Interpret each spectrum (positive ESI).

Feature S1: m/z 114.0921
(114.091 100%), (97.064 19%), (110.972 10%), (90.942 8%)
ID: Ion formula C6H12NO+; adduct and structure open. Observed at 2.3 min.

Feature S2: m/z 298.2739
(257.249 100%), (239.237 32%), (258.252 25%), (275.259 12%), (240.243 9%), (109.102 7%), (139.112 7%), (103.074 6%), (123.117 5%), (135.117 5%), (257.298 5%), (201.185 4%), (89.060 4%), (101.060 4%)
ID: Ion formula C18H36NO2+; adduct and structure open. Observed at 7.7 min.

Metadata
Sample origin: Homo sapiens
Mass spectrometer: maXis (Bruker Daltonics maXis series)
Preparation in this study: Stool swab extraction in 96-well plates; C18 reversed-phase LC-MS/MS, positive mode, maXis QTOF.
Sample: material: human stool
Project: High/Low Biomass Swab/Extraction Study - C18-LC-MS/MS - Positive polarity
